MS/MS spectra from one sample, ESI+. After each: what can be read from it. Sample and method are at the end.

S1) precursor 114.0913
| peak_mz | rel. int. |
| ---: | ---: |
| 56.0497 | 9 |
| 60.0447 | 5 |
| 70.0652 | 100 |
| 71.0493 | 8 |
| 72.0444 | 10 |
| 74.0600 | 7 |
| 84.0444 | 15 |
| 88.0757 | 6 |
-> Main product ions: 84.0444 C4H6NO+, 72.0444 C3H6NO+, 70.0652 C4H8N+. Composition C6H12NO+; not identified further. Retention time: 2.3 min.

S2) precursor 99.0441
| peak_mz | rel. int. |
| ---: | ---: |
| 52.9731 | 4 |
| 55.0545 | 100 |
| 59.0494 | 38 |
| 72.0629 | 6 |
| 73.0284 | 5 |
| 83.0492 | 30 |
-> Fragment formulas: 73.0284 C3H5O2+, 55.0545 C4H7+. Composition C5H7O2+; not identified further. Retention time: 2.3 min.

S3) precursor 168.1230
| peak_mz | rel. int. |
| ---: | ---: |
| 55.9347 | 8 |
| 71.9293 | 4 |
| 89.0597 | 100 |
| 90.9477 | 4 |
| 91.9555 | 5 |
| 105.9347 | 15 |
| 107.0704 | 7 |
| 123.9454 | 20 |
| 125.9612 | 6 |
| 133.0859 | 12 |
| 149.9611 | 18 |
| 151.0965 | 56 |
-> Fragment formulas: 151.0965 C6H15O4+, 133.0859 C6H13O3+, 107.0704 C4H11O3+, 89.0597 C4H9O2+. C6H18NO4+; most likely C6H14O4 as [M+NH4]+. No structure assigned. Class: Organooxygen compounds. Retention time: 2.3 min.
Structure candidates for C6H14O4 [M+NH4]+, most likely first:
  Triethylene glycol, OCCOCCOCCO, p=0.50
  none of these, p=0.50

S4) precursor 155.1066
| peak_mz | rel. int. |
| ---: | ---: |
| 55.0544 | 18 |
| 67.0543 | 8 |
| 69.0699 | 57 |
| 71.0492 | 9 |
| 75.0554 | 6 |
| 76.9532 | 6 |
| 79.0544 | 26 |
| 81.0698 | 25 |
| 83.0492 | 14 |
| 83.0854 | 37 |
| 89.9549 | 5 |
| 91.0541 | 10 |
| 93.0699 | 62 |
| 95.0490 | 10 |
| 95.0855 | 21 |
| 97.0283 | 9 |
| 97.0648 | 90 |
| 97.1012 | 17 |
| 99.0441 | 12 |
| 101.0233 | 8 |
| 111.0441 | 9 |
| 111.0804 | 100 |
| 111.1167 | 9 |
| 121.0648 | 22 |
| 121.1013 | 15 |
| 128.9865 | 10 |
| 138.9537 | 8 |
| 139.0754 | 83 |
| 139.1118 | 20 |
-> Assigned ions: 139.0754 C8H11O2+, 111.0804 C7H11O+, 97.0648 C6H9O+, 93.0699 C7H9+. Composition C9H15O2+; not identified further. Retention time: 2.4 min.

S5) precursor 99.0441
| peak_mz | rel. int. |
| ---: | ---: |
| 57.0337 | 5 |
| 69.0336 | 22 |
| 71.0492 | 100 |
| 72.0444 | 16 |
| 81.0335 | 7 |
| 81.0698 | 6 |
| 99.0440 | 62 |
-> Fragment formulas: 81.0335 C5H5O+, 71.0492 C4H7O+, 69.0336 C4H5O+, 57.0337 C3H5O+. Composition C5H7O2+; not identified further. Retention time: 2.4 min.

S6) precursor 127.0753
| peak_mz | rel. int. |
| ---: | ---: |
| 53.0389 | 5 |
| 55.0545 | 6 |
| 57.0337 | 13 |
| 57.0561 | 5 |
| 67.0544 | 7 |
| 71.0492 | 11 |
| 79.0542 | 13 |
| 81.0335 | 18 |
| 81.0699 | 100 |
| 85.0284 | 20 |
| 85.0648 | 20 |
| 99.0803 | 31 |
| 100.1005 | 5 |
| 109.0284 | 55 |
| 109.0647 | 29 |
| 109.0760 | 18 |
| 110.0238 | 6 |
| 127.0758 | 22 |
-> C7H11O2+; most likely C7H10O2 as [M+H]+. No structure assigned. Retention time: 2.4 min.
Structure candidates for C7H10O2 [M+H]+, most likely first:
  CC1CC(C)C(=O)C1=O, p=0.09
  2-oxohept-3-enal, CCCC=CC(=O)C=O, p=0.07
  4-propyl-2H-furan-5-one, CCCC1=CCOC1=O, p=0.06
  6-hydroxy-2-methylhexa-2,4-dienal, CC(C=O)=CC=CCO, p=0.04
  none of these, p=0.74

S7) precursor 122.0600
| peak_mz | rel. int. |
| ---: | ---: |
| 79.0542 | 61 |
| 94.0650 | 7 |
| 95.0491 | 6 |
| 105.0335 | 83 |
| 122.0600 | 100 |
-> Fragment formulas: 105.0335 C7H5O+, 94.0650 C6H8N+, 79.0542 C6H7+. Composition C7H8NO+; not identified further. Class: Benzene and substituted derivatives. Retention time: 2.4 min.

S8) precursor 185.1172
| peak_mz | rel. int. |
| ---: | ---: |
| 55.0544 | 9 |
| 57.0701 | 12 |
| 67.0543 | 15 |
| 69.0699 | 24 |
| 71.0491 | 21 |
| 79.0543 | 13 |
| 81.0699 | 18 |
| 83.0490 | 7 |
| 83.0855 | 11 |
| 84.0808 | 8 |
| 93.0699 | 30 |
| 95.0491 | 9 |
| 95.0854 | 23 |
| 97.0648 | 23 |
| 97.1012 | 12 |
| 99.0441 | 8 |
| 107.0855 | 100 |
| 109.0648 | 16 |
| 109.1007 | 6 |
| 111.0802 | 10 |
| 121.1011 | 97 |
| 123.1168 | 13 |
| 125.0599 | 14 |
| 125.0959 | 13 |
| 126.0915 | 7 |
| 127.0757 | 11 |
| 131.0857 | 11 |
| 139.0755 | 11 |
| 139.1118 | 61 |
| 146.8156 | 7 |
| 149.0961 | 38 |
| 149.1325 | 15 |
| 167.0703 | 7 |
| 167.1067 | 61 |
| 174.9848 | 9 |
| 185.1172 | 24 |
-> Fragments: 139.1118 C9H15O+, 121.1011 C9H13+, 107.0855 C8H11+. C10H17O3+; most likely C10H16O3 as [M+H]+. No structure assigned. Retention time: 2.4 min.

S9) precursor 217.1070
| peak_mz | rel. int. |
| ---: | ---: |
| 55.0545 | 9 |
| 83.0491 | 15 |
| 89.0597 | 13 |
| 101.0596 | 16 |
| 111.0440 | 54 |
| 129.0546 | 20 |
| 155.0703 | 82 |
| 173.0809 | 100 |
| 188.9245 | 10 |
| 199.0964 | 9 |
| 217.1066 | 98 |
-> Composition C10H17O5+; not identified further. Retention time: 2.5 min.

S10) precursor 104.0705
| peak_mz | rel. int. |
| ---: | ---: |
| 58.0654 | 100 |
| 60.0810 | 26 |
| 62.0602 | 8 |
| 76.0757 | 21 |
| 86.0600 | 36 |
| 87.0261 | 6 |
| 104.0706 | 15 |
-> Main product ions: 86.0600 C4H8NO+, 76.0757 C3H10NO+, 60.0810 C3H10N+, 58.0654 C3H8N+. Composition C4H10NO2+; not identified further. Retention time: 2.5 min.

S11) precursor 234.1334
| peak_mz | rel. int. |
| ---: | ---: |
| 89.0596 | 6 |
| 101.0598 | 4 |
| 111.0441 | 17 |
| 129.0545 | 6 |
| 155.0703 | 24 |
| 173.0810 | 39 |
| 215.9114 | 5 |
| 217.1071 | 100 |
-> Main product ions: 217.1071 C10H17O5+, 173.0810 C8H13O4+, 155.0703 C8H11O3+, 129.0545 C6H9O3+, 111.0441 C6H7O2+, 89.0596 C4H9O2+. Composition C10H20NO5+; not identified further. Retention time: 2.5 min.

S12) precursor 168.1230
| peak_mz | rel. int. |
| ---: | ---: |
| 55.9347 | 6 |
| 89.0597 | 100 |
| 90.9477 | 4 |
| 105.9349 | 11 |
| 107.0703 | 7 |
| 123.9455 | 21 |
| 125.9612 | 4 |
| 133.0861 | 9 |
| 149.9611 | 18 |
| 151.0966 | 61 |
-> C6H18NO4+; most likely C6H14O4 as [M+NH4]+. No structure assigned. Class: Organooxygen compounds. Retention time: 2.5 min.
Structure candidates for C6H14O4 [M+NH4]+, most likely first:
  Triethylene glycol, OCCOCCOCCO, p=0.50
  none of these, p=0.50

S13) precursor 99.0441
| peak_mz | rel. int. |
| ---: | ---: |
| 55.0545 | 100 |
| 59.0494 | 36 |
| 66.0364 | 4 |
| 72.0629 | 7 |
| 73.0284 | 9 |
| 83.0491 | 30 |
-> Composition C5H7O2+; not identified further. Retention time: 2.5 min.

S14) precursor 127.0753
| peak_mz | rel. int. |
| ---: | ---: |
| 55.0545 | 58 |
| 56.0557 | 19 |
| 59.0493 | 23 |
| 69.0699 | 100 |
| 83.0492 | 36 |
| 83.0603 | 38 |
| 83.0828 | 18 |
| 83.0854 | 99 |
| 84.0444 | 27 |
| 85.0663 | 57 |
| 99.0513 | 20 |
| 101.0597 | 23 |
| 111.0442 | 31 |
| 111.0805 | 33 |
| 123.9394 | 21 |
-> Peaks explained: 83.0854 C6H11+, 83.0492 C5H7O+, 69.0699 C5H9+, 55.0545 C4H7+. Composition C7H11O2+; not identified further. Retention time: 2.5 min.

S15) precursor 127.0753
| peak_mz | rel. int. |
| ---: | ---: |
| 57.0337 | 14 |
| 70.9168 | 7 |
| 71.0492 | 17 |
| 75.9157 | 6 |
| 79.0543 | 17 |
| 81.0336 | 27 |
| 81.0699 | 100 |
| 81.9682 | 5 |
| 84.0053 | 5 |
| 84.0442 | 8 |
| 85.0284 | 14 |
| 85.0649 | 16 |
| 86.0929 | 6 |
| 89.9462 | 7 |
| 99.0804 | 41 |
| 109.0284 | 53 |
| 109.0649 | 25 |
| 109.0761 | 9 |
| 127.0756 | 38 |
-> C7H11O2+; most likely C7H10O2 as [M+H]+. No structure assigned. Retention time: 2.6 min.
Structure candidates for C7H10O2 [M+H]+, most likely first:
  CC1CC(C)C(=O)C1=O, p=0.09
  2-oxohept-3-enal, CCCC=CC(=O)C=O, p=0.07
  4-propyl-2H-furan-5-one, CCCC1=CCOC1=O, p=0.06
  6-hydroxy-2-methylhexa-2,4-dienal, CC(C=O)=CC=CCO, p=0.04
  none of these, p=0.74

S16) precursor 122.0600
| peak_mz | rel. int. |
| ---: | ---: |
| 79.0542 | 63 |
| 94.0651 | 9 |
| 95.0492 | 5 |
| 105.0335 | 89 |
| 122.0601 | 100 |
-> Main product ions: 105.0335 C7H5O+, 94.0651 C6H8N+, 79.0542 C6H7+. Composition C7H8NO+; not identified further. Class: Benzene and substituted derivatives. Retention time: 2.6 min.

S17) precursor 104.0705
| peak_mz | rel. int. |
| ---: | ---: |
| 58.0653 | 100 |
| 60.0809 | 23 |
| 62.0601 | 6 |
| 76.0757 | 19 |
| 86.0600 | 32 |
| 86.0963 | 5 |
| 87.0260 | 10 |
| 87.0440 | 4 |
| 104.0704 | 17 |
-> Main product ions: 86.0600 C4H8NO+, 76.0757 C3H10NO+, 60.0809 C3H10N+, 58.0653 C3H8N+. C4H10NO2+; most likely C4H9NO2 as [M+H]+. No structure assigned. Retention time: 2.6 min.

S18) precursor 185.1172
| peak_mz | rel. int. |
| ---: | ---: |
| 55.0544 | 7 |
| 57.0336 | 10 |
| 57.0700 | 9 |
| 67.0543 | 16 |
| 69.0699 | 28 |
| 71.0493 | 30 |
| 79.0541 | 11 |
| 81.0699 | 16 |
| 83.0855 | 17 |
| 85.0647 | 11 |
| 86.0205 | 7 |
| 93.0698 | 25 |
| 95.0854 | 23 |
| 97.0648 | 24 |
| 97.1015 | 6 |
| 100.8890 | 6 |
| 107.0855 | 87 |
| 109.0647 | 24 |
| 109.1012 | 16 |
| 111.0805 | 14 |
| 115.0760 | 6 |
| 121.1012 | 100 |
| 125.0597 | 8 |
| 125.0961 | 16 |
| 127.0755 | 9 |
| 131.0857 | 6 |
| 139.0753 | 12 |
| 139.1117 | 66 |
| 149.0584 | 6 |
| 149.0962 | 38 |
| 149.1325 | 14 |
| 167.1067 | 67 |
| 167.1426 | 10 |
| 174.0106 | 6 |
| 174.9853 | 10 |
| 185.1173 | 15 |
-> Main product ions: 121.1012 C9H13+, 107.0855 C8H11+. C10H17O3+; most likely C10H16O3 as [M+H]+. No structure assigned. Retention time: 2.7 min.

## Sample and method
Instrument: Q Exactive HF
Run type: pooled QC
Method: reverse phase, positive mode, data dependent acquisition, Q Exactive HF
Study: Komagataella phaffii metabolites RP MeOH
Tags: yeast, RP, metabolites
